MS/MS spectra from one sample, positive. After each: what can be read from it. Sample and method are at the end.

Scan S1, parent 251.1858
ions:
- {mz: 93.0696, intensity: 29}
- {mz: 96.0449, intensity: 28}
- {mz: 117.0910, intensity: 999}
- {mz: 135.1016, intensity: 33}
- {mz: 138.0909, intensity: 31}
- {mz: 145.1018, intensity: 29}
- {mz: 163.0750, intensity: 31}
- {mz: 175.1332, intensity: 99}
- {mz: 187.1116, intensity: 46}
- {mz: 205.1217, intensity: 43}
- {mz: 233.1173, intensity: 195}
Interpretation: C12H27O5+; most likely C12H26O5 as [M+H]+. No structure assigned. tR 2.4 min.
Peak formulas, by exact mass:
- m/z 117.0910 C6H13O2+
- m/z 175.1332 C9H19O3+ (loss of C3H8O2)
Structure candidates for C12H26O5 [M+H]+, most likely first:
- CC(O)COCC(C)OC(C)COCC(C)O 0.29
- Tetrapropylene glycol, CC(O)COC(C)COC(C)COC(C)CO 0.18
- CC(O)COC(C)COCC(C)OCC(C)O 0.17
- 1-[2-[2-(2-hydroxypropoxy)propoxy]propoxy]propan-2-ol, CC(O)COCC(C)OCC(C)OCC(C)O 0.09
- 3-[3-[3-(3-hydroxypropoxy)propoxy]propoxy]propan-1-ol, OCCCOCCCOCCCOCCCO 0.09
- none of these 0.18

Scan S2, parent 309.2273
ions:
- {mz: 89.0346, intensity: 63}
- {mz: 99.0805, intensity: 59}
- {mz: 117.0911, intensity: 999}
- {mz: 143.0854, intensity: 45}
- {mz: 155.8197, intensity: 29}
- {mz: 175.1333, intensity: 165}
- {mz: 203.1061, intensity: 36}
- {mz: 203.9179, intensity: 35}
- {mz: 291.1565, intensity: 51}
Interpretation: C15H33O6+; most likely C15H32O6 as [M+H]+. No structure assigned. Likely class: Organooxygen compounds. tR 2.8 min.
Peak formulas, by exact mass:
- m/z 99.0805 C6H11O+
- m/z 117.0911 C6H13O2+
- m/z 143.0854 C11H11+
- m/z 175.1333 C9H19O3+
Structure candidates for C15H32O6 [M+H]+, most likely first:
- PPG (5), CC(O)COC(C)COC(C)COC(C)COC(C)CO 0.20
- OCCCOCCCOCCCOCCCOCCCO 0.10
- CC(O)COCC(C)OC(C)COCC(C)OC(C)CO 0.08
- CC(O)COC(C)COCC(C)OCC(C)OCC(C)O 0.05
- CC(O)COCC(C)OCC(C)OCC(C)OCC(C)O (in silico) 0.03
- none of these 0.54

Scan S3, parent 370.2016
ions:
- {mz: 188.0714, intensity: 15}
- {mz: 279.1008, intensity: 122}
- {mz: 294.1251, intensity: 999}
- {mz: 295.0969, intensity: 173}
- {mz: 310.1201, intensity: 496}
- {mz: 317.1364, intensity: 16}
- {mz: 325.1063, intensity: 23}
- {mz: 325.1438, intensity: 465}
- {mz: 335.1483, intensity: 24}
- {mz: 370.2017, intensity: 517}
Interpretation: C22H28NO4+; most likely C22H28NO4 as [M]+. No structure assigned. tR 2.9 min.
Peak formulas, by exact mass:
- m/z 294.1251 C19H18O3+•
- m/z 310.1201 C19H18O4+•
- m/z 325.1438 C20H21O4+ (loss of C2H7N)
- m/z 370.2017 C22H28NO4+ (precursor)
Structure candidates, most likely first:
- COc1cc2ccc3c(CCN(C)C)cc(OC)c(OC)c3c2cc1OC as [M+H]+ 0.18
- N-Methylglaucine, COc1cc2c(cc1OC)-c1c(OC)c(OC)cc3c1C(C2)[N+](C)(C)CC3 as [M]+ 0.16
- O,O'-Dimethylmagnoflorine, COc1ccc2c(c1OC)-c1c(OC)c(OC)cc3c1C(C2)[N+](C)(C)CC3 as [M]+ 0.13
- none of these 0.53

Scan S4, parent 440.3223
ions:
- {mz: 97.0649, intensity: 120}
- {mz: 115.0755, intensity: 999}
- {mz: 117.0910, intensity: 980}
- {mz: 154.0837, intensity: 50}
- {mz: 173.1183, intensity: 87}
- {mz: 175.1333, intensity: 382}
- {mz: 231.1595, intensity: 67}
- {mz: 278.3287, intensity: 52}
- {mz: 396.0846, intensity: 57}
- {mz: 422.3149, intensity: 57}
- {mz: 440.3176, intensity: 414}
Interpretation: C21H46NO8+; most likely C21H42O8 as [M+NH4]+. No structure assigned. tR 3.6 min.
Peak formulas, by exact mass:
- m/z 97.0649 C6H9O+
- m/z 115.0755 C6H11O2+
- m/z 117.0910 C6H13O2+
- m/z 173.1183 C9H17O3+
- m/z 175.1333 C9H19O3+
- m/z 231.1595 C12H23O4+
- m/z 440.3176 C21H46NO8+ (precursor)
Structure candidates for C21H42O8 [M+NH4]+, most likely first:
- CC(O)COC(C)COC(C)COC(C)COC(C)COC(C)COCC1CO1 (in silico) 0.13
- none of these 0.87

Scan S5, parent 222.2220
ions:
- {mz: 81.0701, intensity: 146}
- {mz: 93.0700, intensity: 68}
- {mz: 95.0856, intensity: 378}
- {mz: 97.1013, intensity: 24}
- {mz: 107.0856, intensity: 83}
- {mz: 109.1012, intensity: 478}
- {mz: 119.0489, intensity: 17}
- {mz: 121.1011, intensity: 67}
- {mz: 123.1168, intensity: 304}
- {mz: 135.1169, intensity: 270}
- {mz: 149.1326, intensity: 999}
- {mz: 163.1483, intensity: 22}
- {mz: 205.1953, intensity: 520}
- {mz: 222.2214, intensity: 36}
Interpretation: The ion is C15H28N+. tR 3.6 min.
Peak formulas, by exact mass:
- m/z 81.0701 C6H9+
- m/z 93.0700 C7H9+
- m/z 95.0856 C7H11+
- m/z 107.0856 C8H11+
- m/z 109.1012 C8H13+
- m/z 121.1011 C9H13+
- m/z 123.1168 C9H15+ (loss of C6H13N)
- m/z 135.1169 C10H15+ (loss of C5H13N)
- m/z 149.1326 C11H17+ (loss of C4H11N)
- m/z 205.1953 C15H25+ (loss of NH3)
- m/z 222.2214 C15H28N+ (precursor)

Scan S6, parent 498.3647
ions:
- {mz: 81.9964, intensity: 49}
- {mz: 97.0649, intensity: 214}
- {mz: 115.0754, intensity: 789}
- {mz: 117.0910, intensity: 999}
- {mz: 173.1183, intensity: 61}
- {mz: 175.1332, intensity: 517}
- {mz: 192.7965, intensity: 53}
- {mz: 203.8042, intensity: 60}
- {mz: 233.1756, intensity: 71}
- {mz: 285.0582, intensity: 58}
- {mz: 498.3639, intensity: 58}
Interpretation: C24H52NO9+; most likely C24H48O9 as [M+NH4]+. No structure assigned. tR 3.9 min.
Peak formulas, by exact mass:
- m/z 97.0649 C6H9O+
- m/z 115.0754 C6H11O2+
- m/z 117.0910 C6H13O2+
- m/z 173.1183 C9H17O3+
- m/z 175.1332 C9H19O3+
- m/z 233.1756 C12H25O4+
- m/z 498.3639 C24H52NO9+ (precursor)

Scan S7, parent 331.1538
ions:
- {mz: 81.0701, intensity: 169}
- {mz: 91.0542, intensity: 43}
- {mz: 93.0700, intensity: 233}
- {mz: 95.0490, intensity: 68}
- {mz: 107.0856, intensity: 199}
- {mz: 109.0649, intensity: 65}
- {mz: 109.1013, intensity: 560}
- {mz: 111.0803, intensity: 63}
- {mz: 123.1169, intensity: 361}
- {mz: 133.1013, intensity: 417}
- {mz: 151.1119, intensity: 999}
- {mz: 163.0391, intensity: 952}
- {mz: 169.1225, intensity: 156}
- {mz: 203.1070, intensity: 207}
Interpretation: C19H23O5+; most likely C19H22O5 as [M+H]+. No structure assigned. Likely class: Coumarins and derivatives. tR 4.2 min.
Peak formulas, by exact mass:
- m/z 81.0701 C6H9+
- m/z 91.0542 C7H7+
- m/z 93.0700 C7H9+
- m/z 95.0490 C6H7O+
- m/z 107.0856 C8H11+
- m/z 109.0649 C7H9O+
- m/z 109.1013 C8H13+
- m/z 111.0803 C7H11O+
- m/z 123.1169 C9H15+
- m/z 133.1013 C10H13+
- m/z 151.1119 C10H15O+
- m/z 163.0391 C9H7O3+
- m/z 169.1225 C10H17O2+
- m/z 203.1070 C13H15O2+

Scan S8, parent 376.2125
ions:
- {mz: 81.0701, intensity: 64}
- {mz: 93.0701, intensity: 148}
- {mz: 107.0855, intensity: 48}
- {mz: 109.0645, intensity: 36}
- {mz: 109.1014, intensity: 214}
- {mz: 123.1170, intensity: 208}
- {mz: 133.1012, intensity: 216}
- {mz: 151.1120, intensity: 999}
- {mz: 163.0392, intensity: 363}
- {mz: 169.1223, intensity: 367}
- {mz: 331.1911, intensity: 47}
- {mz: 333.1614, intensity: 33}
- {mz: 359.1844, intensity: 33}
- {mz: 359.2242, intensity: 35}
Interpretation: The ion is C21H30NO5+. tR 4.2 min.
Peak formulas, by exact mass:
- m/z 81.0701 C6H9+
- m/z 93.0701 C7H9+
- m/z 107.0855 C8H11+
- m/z 109.1014 C8H13+
- m/z 123.1170 C9H15+
- m/z 133.1012 C10H13+
- m/z 151.1120 C10H15O+
- m/z 163.0392 C9H7O3+
- m/z 169.1223 C10H17O2+
- m/z 331.1911 C20H27O4+ (loss of CH3NO)

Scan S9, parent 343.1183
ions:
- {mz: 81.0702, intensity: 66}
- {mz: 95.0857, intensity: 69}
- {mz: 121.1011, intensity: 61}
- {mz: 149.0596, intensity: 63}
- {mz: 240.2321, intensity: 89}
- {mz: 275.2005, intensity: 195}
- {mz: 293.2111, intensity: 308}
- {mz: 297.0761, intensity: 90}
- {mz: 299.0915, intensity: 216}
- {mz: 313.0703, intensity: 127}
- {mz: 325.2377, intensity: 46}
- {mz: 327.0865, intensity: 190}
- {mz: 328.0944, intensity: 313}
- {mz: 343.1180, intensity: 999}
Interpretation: C19H19O6+; most likely C19H18O6 as [M+H]+. No structure assigned. Likely class: Flavonoids. tR 4.3 min.
Peak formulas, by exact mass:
- m/z 81.0702 C6H9+
- m/z 95.0857 C7H11+
- m/z 121.1011 C9H13+
- m/z 149.0596 C9H9O2+
- m/z 297.0761 C17H13O5+ (loss of C2H6O)
- m/z 299.0915 C17H15O5+ (loss of C2H4O)
- m/z 313.0703 C17H13O6+ (loss of C2H6)
- m/z 327.0865 C18H15O6+ (loss of CH4)
- m/z 328.0944 C18H16O6+•
- m/z 343.1180 C19H19O6+ (precursor)

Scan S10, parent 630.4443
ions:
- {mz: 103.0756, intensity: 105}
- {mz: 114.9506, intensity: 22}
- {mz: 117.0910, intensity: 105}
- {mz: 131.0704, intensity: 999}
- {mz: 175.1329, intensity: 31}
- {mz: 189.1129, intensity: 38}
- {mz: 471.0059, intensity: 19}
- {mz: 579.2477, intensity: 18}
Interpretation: C30H64NO12+; most likely C30H60O12 as [M+NH4]+. No structure assigned. tR 4.4 min.
Peak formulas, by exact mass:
- m/z 103.0756 C5H11O2+
- m/z 117.0910 C6H13O2+
- m/z 131.0704 C6H11O3+
Structure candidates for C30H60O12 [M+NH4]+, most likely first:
- CC(O)COC(C)COC(C)COC(C)COC(C)COC(C)COC(C)COC(C)COC(C)COC(C)C(=O)O (in silico) 0.09
- CC(O)COC(C)COC(C)COC(C)COC(C)COC(C)COC(C)COC(C)COC(C)COCCC(=O)O 0.06
- none of these 0.85

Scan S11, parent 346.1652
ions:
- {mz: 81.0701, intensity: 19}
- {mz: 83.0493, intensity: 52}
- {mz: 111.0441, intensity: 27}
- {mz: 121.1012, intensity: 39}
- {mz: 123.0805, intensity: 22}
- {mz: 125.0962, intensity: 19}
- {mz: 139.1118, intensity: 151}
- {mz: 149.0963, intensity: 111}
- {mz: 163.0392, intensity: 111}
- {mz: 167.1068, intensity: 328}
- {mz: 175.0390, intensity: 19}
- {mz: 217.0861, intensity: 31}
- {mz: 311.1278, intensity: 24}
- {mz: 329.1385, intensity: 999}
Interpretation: C19H24NO5+; most likely C19H20O5 as [M+NH4]+. No structure assigned. tR 4.5 min.
Peak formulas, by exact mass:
- m/z 83.0493 C5H7O+
- m/z 139.1118 C9H15O+
- m/z 149.0963 C10H13O+
- m/z 163.0392 C9H7O3+
- m/z 167.1068 C10H15O2+
- m/z 329.1385 C19H21O5+ (loss of NH3)
Structure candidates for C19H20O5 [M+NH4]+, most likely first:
- 7-[3-(5,5-dimethyl-4-oxofuran-2-yl)butoxy]chromen-2-one, CC(CCOc1ccc2ccc(=O)oc2c1)C1=CC(=O)C(C)(C)O1 0.26
- none of these 0.74

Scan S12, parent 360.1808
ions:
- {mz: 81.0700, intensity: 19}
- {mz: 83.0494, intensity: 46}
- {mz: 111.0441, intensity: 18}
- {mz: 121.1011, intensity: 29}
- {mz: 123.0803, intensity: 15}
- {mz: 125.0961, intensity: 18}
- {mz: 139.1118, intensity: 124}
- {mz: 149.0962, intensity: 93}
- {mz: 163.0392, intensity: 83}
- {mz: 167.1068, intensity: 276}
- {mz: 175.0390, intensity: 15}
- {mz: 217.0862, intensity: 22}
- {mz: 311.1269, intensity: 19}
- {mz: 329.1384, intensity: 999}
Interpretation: The ion is C20H26NO5+. tR 4.5 min.
Peak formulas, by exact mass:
- m/z 83.0494 C5H7O+
- m/z 139.1118 C9H15O+
- m/z 149.0962 C10H13O+
- m/z 163.0392 C9H7O3+
- m/z 167.1068 C10H15O2+
- m/z 329.1384 C19H21O5+ (loss of CH5N)

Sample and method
The study covers: Pseudomonas, Bacillus, Melon
Acquired on: Q Exactive
Sample: treatment: Pseudomonas 3610; material: soil
Study: bacterized plants
Accession: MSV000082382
